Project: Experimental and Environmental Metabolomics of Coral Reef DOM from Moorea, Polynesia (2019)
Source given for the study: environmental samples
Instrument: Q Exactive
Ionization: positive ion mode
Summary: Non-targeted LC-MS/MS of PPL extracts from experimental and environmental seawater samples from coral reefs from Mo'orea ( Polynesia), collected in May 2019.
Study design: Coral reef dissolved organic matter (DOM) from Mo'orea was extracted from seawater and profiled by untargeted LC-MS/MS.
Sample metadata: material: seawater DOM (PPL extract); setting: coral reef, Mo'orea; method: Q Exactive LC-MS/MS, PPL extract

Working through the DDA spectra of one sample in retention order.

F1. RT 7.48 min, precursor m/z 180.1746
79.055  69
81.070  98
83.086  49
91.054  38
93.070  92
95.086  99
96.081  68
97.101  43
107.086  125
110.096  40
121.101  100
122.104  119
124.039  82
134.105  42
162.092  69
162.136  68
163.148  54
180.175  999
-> The ion is C12H22N+. May be an in-source fragment. (p = 1.00).
Peak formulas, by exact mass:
180.175 C12H22N+ (precursor)
163.148 C12H19+ (NH3 lost)
121.101 C9H13+ (C3H9N lost)
110.096 C7H12N+ (C5H10 lost)
107.086 C8H11+ (C4H11N lost)
97.101 C7H13+ (C5H9N lost)
96.081 C6H10N+ (C6H12 lost)
95.086 C7H11+ (C5H11N lost)
93.070 C7H9+ (C5H13N lost)
91.054 C7H7+ (C5H15N lost)
83.086 C6H11+ (C6H11N lost)
81.070 C6H9+ (C6H13N lost)
79.055 C6H7+ (C6H15N lost)

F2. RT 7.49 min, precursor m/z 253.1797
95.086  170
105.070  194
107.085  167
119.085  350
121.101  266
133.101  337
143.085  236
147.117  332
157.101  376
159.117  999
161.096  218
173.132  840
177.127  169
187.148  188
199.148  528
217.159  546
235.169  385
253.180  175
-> Ion C15H25O3+, likely [M+H]+ of C15H24O3; structure open. (p = 0.84).
Peak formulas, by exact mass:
253.180 C15H25O3+ (precursor)
235.169 C15H23O2+ (H2O lost)
217.159 C15H21O+ (2 H2O lost)
199.148 C15H19+ (3 H2O lost)
187.148 C14H19+ (CH6O3 lost)
177.127 C12H17O+ (C3H8O2 lost)
173.132 C13H17+ (C2H8O3 lost)
159.117 C12H15+ (C3H10O3 lost)
157.101 C12H13+ (C3H12O3 lost)
147.117 C11H15+ (C4H10O3 lost)
133.101 C10H13+ (C5H12O3 lost)
121.101 C9H13+ (C6H12O3 lost)
119.085 C9H11+ (C6H14O3 lost)
107.085 C8H11+ (C7H14O3 lost)
105.070 C8H9+ (C7H16O3 lost)
95.086 C7H11+ (C8H14O3 lost)

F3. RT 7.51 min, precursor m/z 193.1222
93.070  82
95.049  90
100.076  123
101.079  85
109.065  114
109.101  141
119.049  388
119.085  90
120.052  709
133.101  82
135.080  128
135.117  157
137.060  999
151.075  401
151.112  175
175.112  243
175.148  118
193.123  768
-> The ion is C12H17O2+. (p = 1.00).
Peak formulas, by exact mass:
193.123 C12H17O2+ (precursor)
175.112 C12H15O+ (H2O lost)
151.112 C10H15O+ (C2H2O lost)
151.075 C9H11O2+ (C3H6 lost)
137.060 C8H9O2+ (C4H8 lost)
135.117 C10H15+ (C2H2O2 lost)
135.080 C9H11O+ (C3H6O lost)
133.101 C10H13+ (C2H4O2 lost)
119.085 C9H11+ (C3H6O2 lost)
119.049 C8H7O+ (C4H10O lost)
109.101 C8H13+ (C4H4O2 lost)
109.065 C7H9O+ (C5H8O lost)
95.049 C6H7O+ (C6H10O lost)
93.070 C7H9+ (C5H8O2 lost)

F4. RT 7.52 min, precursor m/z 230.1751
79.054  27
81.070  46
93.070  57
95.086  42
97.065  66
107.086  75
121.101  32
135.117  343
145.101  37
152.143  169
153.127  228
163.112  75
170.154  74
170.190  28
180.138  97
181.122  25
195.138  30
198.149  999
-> Ion C12H24NO3+, likely [M+H]+ of C12H23NO3; structure open. Class: Fatty Acyls. (p = 1.00).
Peak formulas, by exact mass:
198.149 C11H20NO2+ (CH4O lost)
180.138 C11H18NO+ (CH6O2 lost)
170.154 C10H20NO+ (C2H4O2 lost)
163.112 C11H15O+ (CH9NO2 lost)
153.127 C10H17O+ (C2H7NO2 lost)
152.143 C10H18N+ (C2H6O3 lost)
135.117 C10H15+ (C2H9NO3 lost)
107.086 C8H11+ (C4H13NO3 lost)
97.065 C6H9O+ (C6H15NO2 lost)
95.086 C7H11+ (C5H13NO3 lost)
93.070 C7H9+ (C5H15NO3 lost)
81.070 C6H9+ (C6H15NO3 lost)

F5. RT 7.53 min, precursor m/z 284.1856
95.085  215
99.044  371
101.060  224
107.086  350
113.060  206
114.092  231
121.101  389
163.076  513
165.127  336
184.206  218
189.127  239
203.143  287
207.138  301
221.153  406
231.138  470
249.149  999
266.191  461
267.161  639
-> The ion is C15H26NO4+. (p = 1.00).
Peak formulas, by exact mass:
249.149 C15H21O3+ (H2O + NH3 lost)
231.138 C15H19O2+ (2 H2O + NH3 lost)
221.153 C14H21O2+ (CH5NO2 lost)
207.138 C13H19O2+ (C2H7NO2 lost)
203.143 C14H19O+ (CH7NO3 lost)
189.127 C13H17O+ (C2H9NO3 lost)
184.206 C12H26N+ (C3O4 lost)
165.127 C11H17O+ (C4H9NO3 lost)
121.101 C9H13+ (C6H13NO4 lost)
113.060 C6H9O2+ (C9H17NO2 lost)
107.086 C8H11+ (C7H15NO4 lost)
101.060 C5H9O2+ (C10H17NO2 lost)
99.044 C5H7O2+ (C10H19NO2 lost)
95.085 C7H11+ (C8H15NO4 lost)

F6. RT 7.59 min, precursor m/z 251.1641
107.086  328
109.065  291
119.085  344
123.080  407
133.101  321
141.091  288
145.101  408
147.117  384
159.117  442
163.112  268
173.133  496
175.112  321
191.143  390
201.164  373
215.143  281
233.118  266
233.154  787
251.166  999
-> Level 3: related to the [M+H-H2O]+ ion of artemisinin, CC1CCC2C(C)C(=O)OC3OC4(C)CCC1C32OO4, with +H2 -O (-13.9793 Da). (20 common, 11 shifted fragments) Ion formula C15H23O3+. Treat the relationship as a lead only.
Peak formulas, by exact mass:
251.166 C15H23O3+ (precursor)
233.154 C15H21O2+ (H2O lost)
215.143 C15H19O+ (2 H2O lost)
191.143 C13H19O+ (C2H4O2 lost)
175.112 C12H15O+ (C3H8O2 lost)
173.133 C13H17+ (C2H6O3 lost)
163.112 C11H15O+ (C4H8O2 lost)
159.117 C12H15+ (C3H8O3 lost)
147.117 C11H15+ (C4H8O3 lost)
145.101 C11H13+ (C4H10O3 lost)
133.101 C10H13+ (C5H10O3 lost)
123.080 C8H11O+ (C7H12O2 lost)
119.085 C9H11+ (C6H12O3 lost)
109.065 C7H9O+ (C8H14O2 lost)
107.086 C8H11+ (C7H12O3 lost)

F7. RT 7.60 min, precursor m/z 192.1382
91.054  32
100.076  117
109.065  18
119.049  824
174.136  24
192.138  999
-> Best structure, with high confidence: DEET, CCN(CC)C(=O)c1cccc(C)c1 (C12H17NO, [M+H]+). Class: Benzene and substituted derivatives. (p = 0.93).
Peak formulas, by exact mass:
192.138 C12H18NO+ (precursor)
119.049 C8H7O+ (C4H11N lost)
100.076 C5H10NO+ (C7H8 lost)
Candidates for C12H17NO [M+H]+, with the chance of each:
0.93 DEET, CCN(CC)C(=O)c1cccc(C)c1
0.07 other

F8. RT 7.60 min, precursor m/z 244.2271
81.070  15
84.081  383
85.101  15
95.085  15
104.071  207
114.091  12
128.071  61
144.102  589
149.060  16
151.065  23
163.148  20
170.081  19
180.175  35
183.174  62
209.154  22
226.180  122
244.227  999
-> The ion is C14H30NO2+. (p = 0.99).
Peak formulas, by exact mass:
244.227 C14H30NO2+ (precursor)
183.174 C12H23O+ (C2H7NO lost)
180.175 C12H22N+ (C2H8O2 lost)
144.102 C7H14NO2+ (C7H16 lost)
104.071 C4H10NO2+ (C10H20 lost)
84.081 C5H10N+ (C9H20O2 lost)

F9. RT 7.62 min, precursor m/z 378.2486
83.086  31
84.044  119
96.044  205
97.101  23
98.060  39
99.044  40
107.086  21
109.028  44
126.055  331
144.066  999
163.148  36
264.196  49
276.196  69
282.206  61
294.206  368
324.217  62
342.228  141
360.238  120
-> The ion is C18H36NO7+. (p = 1.00).
Peak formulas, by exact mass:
360.238 C18H34NO6+ (H2O lost)
342.228 C18H32NO5+ (2 H2O lost)
324.217 C18H30NO4+ (3 H2O lost)
294.206 C17H28NO3+ (CH8O4 lost)
282.206 C16H28NO3+ (C2H8O4 lost)
276.196 C17H26NO2+ (CH10O5 lost)
264.196 C16H26NO2+ (C2H10O5 lost)
144.066 C6H10NO3+
126.055 C6H8NO2+
109.028 C6H5O2+
99.044 C5H7O2+
96.044 C5H6NO+
84.044 C4H6NO+

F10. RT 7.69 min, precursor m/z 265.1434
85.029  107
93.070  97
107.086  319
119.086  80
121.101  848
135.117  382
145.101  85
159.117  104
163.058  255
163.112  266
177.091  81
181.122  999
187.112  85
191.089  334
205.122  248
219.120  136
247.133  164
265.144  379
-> The ion is C15H21O4+. (p = 1.00).
Peak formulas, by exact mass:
265.144 C15H21O4+ (precursor)
247.133 C15H19O3+ (H2O lost)
205.122 C13H17O2+ (C2H4O2 lost)
187.112 C13H15O+ (C2H6O3 lost)
181.122 C11H17O2+ (C4H4O2 lost)
177.091 C11H13O2+ (C4H8O2 lost)
163.112 C11H15O+ (C4H6O3 lost)
159.117 C12H15+ (C3H6O4 lost)
145.101 C11H13+ (C4H8O4 lost)
135.117 C10H15+ (C5H6O4 lost)
121.101 C9H13+ (C6H8O4 lost)
119.086 C9H11+ (C6H10O4 lost)
107.086 C8H11+ (C7H10O4 lost)
93.070 C7H9+ (C8H12O4 lost)
85.029 C4H5O2+ (C11H16O2 lost)

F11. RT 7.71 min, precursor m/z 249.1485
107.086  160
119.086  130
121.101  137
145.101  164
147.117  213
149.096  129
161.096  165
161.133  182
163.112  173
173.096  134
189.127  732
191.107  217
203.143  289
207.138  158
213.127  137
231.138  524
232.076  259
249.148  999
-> The ion is C15H21O3+. (p = 1.00).
Peak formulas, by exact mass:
249.148 C15H21O3+ (precursor)
231.138 C15H19O2+ (H2O lost)
213.127 C15H17O+ (2 H2O lost)
207.138 C13H19O2+ (C2H2O lost)
203.143 C14H19O+ (CH2O2 lost)
191.107 C12H15O2+ (C3H6O lost)
189.127 C13H17O+ (C2H4O2 lost)
173.096 C12H13O+ (C3H8O2 lost)
163.112 C11H15O+ (C4H6O2 lost)
161.133 C12H17+ (C3H4O3 lost)
161.096 C11H13O+ (C4H8O2 lost)
149.096 C10H13O+ (C5H8O2 lost)
147.117 C11H15+ (C4H6O3 lost)
145.101 C11H13+ (C4H8O3 lost)
121.101 C9H13+ (C6H8O3 lost)
119.086 C9H11+ (C6H10O3 lost)
107.086 C8H11+ (C7H10O3 lost)

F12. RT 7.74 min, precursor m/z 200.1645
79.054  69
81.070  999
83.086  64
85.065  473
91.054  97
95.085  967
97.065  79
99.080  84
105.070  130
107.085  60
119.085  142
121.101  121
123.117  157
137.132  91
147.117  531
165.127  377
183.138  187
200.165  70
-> The ion is C11H22NO2+. (p = 0.96).
Peak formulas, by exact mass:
200.165 C11H22NO2+ (precursor)
183.138 C11H19O2+ (NH3 lost)
165.127 C11H17O+ (H2O + NH3 lost)
147.117 C11H15+ (2 H2O + NH3 lost)
137.132 C10H17+ (CH5NO2 lost)
123.117 C9H15+ (C2H7NO2 lost)
121.101 C9H13+ (C2H9NO2 lost)
119.085 C9H11+ (C2H11NO2 lost)
107.085 C8H11+ (C3H11NO2 lost)
105.070 C8H9+ (C3H13NO2 lost)
99.080 C6H11O+ (C5H11NO lost)
97.065 C6H9O+ (C5H13NO lost)
95.085 C7H11+ (C4H11NO2 lost)
91.054 C7H7+ (C4H15NO2 lost)
85.065 C5H9O+ (C6H13NO lost)
83.086 C6H11+ (C5H11NO2 lost)
81.070 C6H9+ (C5H13NO2 lost)
79.054 C6H7+ (C5H15NO2 lost)

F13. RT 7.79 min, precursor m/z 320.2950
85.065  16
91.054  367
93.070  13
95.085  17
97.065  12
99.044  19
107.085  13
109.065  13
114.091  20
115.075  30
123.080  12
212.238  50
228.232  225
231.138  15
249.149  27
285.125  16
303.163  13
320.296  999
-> Ion C21H38NO+, likely [M]+ of C21H38NO; structure open. Class: Benzene and substituted derivatives. (p = 0.85).
Peak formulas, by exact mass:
320.296 C21H38NO+ (precursor)
228.232 C14H30NO+ (C7H8 lost)
212.238 C14H30N+ (C7H8O lost)
114.091 C6H12NO+
95.085 C7H11+
91.054 C7H7+
85.065 C5H9O+

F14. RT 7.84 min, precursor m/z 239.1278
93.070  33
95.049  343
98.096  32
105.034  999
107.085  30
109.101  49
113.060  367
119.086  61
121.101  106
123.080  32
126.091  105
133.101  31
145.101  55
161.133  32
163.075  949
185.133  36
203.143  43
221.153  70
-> Ion C13H19O4+, likely [M+H]+ of C13H18O4; structure open. Class: Benzene and substituted derivatives. (p = 0.97).
Peak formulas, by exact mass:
163.075 C10H11O2+ (C3H8O2 lost)
145.101 C11H13+ (C2H6O4 lost)
121.101 C9H13+ (C4H6O4 lost)
119.086 C9H11+ (C4H8O4 lost)
113.060 C6H9O2+ (C7H10O2 lost)
109.101 C8H13+ (C5H6O4 lost)
105.034 C7H5O+ (C6H14O3 lost)
95.049 C6H7O+ (C7H12O3 lost)

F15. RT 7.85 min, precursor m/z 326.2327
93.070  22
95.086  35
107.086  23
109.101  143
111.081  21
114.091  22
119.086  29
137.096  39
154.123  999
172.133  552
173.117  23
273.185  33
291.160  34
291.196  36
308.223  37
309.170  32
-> The ion is C18H32NO4+. (p = 1.00).
Peak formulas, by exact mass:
172.133 C9H18NO2+ (C9H14O2 lost)
154.123 C9H16NO+ (C9H16O3 lost)
109.101 C8H13+

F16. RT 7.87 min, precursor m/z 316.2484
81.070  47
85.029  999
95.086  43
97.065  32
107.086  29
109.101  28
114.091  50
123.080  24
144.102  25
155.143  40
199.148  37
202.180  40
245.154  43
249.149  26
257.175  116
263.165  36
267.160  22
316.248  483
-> [M+H]+ of CAR 10:0, C17H33NO4 (rule-based lipid annotation).
Peak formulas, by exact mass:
316.248 C17H34NO4+ (precursor)
257.175 C14H25O4+ (C3H9N lost)
202.180 C11H24NO2+ (C6H10O2 lost)
114.091 C6H12NO+
95.086 C7H11+
85.029 C4H5O2+
81.070 C6H9+

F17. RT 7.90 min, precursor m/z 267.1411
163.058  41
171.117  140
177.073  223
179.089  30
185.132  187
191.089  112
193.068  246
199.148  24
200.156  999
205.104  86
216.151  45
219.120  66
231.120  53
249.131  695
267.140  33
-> The ion is C15H23O2S+. (p = 0.97).
Peak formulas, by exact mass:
267.140 C15H23O2S+ (precursor)
249.131 C15H21OS+ (H2O lost)
231.120 C15H19S+ (2 H2O lost)
219.120 C14H19S+ (CH4O2 lost)
205.104 C13H17S+ (C2H6O2 lost)
200.156 C15H20+•
193.068 C11H13OS+ (C4H10O lost)
191.089 C12H15S+ (C3H8O2 lost)
185.132 C14H17+ (CH6O2S lost)
177.073 C11H13S+ (C4H10O2 lost)
171.117 C13H15+ (C2H8O2S lost)
163.058 C10H11S+ (C5H12O2 lost)

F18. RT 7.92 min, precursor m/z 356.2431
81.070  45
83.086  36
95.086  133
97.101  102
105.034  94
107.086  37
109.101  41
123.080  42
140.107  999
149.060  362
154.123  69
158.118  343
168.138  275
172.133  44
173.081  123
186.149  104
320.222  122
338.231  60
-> Ion C19H34NO5+, likely [M+H]+ of C19H33NO5; structure open. (p = 0.87).
Peak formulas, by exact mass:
320.222 C19H30NO3+ (2 H2O lost)
186.149 C10H20NO2+ (C9H14O3 lost)
173.081 C8H13O4+ (C11H21NO lost)
172.133 C9H18NO2+ (C10H16O3 lost)
168.138 C10H18NO+ (C9H16O4 lost)
158.118 C8H16NO2+ (C11H18O3 lost)
154.123 C9H16NO+
149.060 C9H9O2+
140.107 C8H14NO+
123.080 C8H11O+
109.101 C8H13+
105.034 C7H5O+
97.101 C7H13+
95.086 C7H11+
81.070 C6H9+

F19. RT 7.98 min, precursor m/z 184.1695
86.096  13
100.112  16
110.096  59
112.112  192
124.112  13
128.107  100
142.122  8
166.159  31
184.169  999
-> Ion C11H22NO+, likely [M+H]+ of C11H21NO; structure open. (p = 0.97).
Peak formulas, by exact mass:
184.169 C11H22NO+ (precursor)
166.159 C11H20N+ (H2O lost)
142.122 C8H16NO+ (C3H6 lost)
128.107 C7H14NO+ (C4H8 lost)
124.112 C8H14N+ (C3H8O lost)
112.112 C7H14N+ (C4H8O lost)
110.096 C7H12N+ (C4H10O lost)
100.112 C6H14N+ (C5H8O lost)
86.096 C5H12N+ (C6H10O lost)

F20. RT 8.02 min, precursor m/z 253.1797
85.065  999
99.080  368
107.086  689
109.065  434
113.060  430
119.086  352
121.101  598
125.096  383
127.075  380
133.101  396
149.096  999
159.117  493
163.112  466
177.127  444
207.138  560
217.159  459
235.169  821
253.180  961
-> Ion C15H25O3+, likely [M+H]+ of C15H24O3; structure open. (p = 0.80).
Peak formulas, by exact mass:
253.180 C15H25O3+ (precursor)
235.169 C15H23O2+ (H2O lost)
217.159 C15H21O+ (2 H2O lost)
207.138 C13H19O2+ (C2H6O lost)
177.127 C12H17O+ (C3H8O2 lost)
163.112 C11H15O+ (C4H10O2 lost)
159.117 C12H15+ (C3H10O3 lost)
149.096 C10H13O+ (C5H12O2 lost)
133.101 C10H13+ (C5H12O3 lost)
127.075 C7H11O2+ (C8H14O lost)
125.096 C8H13O+ (C7H12O2 lost)
121.101 C9H13+ (C6H12O3 lost)
119.086 C9H11+ (C6H14O3 lost)
113.060 C6H9O2+ (C9H16O lost)
109.065 C7H9O+ (C8H16O2 lost)
107.086 C8H11+ (C7H14O3 lost)
99.080 C6H11O+ (C9H14O2 lost)
85.065 C5H9O+ (C10H16O2 lost)
